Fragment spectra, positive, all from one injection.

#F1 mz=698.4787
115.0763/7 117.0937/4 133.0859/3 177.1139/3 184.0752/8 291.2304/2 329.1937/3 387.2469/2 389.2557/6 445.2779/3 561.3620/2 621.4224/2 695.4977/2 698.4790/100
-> Level 3: PC 30:4 | C38H68NO8P | [M+H]+. It comes off at 9.2 min.
Annotated peaks: 115.0763 C6H11O2+ | 329.1937 C24H25O+ | 561.3620 C29H54O8P+ | 698.4790 C38H69NO8P+ precursor

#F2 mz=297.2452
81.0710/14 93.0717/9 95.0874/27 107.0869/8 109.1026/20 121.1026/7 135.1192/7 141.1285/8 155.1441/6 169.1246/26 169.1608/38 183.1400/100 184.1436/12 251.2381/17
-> Ion formula C18H33O3+; adduct and structure open. (p = 0.99). It comes off at 7.1 min.
Annotated peaks: 81.0710 C6H9+ | 93.0717 C7H9+ | 95.0874 C7H11+ | 107.0869 C8H11+ | 109.1026 C8H13+ | 121.1026 C9H13+ | 141.1285 C9H17O+ | 155.1441 C10H19O+ | 169.1246 C10H17O2+ | 169.1608 C11H21O+ | 183.1400 C11H19O2+ | 251.2381 C17H31O+ (loss of CH2O2)

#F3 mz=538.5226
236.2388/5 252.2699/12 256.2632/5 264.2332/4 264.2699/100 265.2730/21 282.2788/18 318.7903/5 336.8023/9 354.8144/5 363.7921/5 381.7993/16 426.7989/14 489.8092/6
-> [M+H]+ of Cer 18:1;O2/16:0, C34H67NO3 (rule-based lipid annotation). It comes off at 10.9 min.
Annotated peaks: 236.2388 C16H30N+ | 252.2699 C17H34N+ | 256.2632 C16H34NO+ | 264.2332 C17H30NO+ | 264.2699 C18H34N+ | 282.2788 C18H36NO+

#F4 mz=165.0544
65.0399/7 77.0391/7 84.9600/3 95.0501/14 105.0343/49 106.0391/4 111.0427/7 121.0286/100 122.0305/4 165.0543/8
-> Ion formula C9H9O3+; adduct and structure open. (p = 0.99). It comes off at 5.1 min.
Annotated peaks: 65.0399 C5H5+ | 77.0391 C6H5+ (loss of C3H4O3) | 95.0501 C6H7O+ (loss of C3H2O2) | 105.0343 C7H5O+ (loss of C2H4O2) | 121.0286 C7H5O2+ (loss of C2H4O) | 165.0543 C9H9O3+ precursor

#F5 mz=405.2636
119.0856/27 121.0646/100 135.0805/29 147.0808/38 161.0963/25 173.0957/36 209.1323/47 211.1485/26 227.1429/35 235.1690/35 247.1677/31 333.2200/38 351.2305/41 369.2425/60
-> Ion formula probably C24H37O5+. Class: Steroids and steroid derivatives. (p = 0.66). It comes off at 5.0 min.
Annotated peaks: 119.0856 C9H11+ | 121.0646 C8H9O+ | 135.0805 C9H11O+ | 147.0808 C10H11O+ | 161.0963 C11H13O+ | 173.0957 C12H13O+ | 209.1323 C16H17+ | 211.1485 C16H19+ | 227.1429 C16H19O+ | 235.1690 C15H23O2+ | 333.2200 C24H29O+ (loss of H8O4) | 351.2305 C24H31O2+ (loss of 3 H2O) | 369.2425 C24H33O3+ (loss of 2 H2O)

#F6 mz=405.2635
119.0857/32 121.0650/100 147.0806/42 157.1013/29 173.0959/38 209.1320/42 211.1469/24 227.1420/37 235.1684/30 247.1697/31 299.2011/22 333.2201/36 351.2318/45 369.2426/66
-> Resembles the [M+H-H2O]+ spectrum of 3a,4b,7a-trihydroxy-5b-cholanoic acid (CC(CCC(=O)O)C1CCC2C3C(O)CC4C(O)C(O)CCC4(C)C3CCC12C, m/z 391.2843); the precursor differs by +O -H2. That gives C24H37O5+. Treat the relationship as a lead only. It comes off at 5.0 min.
Annotated peaks: 119.0857 C9H11+ | 121.0650 C8H9O+ | 147.0806 C10H11O+ | 157.1013 C12H13+ | 173.0959 C12H13O+ | 209.1320 C16H17+ | 227.1420 C16H19O+ | 235.1684 C15H23O2+ | 247.1697 C16H23O2+ | 333.2201 C24H29O+ (loss of H8O4) | 351.2318 C24H31O2+ (loss of 3 H2O) | 369.2426 C24H33O3+ (loss of 2 H2O)

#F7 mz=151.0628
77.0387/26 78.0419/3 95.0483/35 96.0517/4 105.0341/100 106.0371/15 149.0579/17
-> Likely formula C6H6N4O ([M+H]+, ion C6H7N4O+). (p = 0.91). It comes off at 6.0 min.

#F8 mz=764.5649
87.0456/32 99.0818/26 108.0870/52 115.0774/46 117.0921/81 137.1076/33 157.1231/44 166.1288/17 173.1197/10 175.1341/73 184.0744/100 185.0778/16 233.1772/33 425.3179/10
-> Lipid: PC O-36:6 (C44H78NO7P, [M+H]+). It comes off at 9.6 min.
Annotated peaks: 87.0456 C4H7O2+ | 99.0818 C6H11O+ | 117.0921 C6H13O2+ | 157.1231 C9H17O2+ | 175.1341 C9H19O3+ | 184.0744 C5H15NO4P+ | 233.1772 C12H25O4+ | 425.3179 C25H46O3P+

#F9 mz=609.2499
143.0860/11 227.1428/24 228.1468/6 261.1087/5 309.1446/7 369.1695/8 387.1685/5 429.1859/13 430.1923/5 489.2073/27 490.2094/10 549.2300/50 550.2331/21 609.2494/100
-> Likely formula C28H42O13 ([M+Na]+, ion C28H42NaO13+). (p = 0.96). It comes off at 5.3 min.
Annotated peaks: 143.0860 C11H11+ | 261.1087 C13H18NaO4+ | 369.1695 C20H26NaO5+ | 387.1685 C18H27O9+ | 489.2073 C24H34NaO9+ | 549.2300 C26H38NaO11+ (loss of C2H4O2) | 609.2494 C28H42NaO13+ precursor

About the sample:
Organism: Homo sapiens
Acquired on: maXis
Study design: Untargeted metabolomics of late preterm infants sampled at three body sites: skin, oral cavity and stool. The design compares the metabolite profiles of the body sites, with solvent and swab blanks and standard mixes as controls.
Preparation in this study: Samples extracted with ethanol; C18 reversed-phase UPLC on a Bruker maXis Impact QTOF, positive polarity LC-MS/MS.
Material: feces
Method: C18 RP-UPLC maXis Impact positive mode
Clinical group: healthy late preterm infant
Keywords: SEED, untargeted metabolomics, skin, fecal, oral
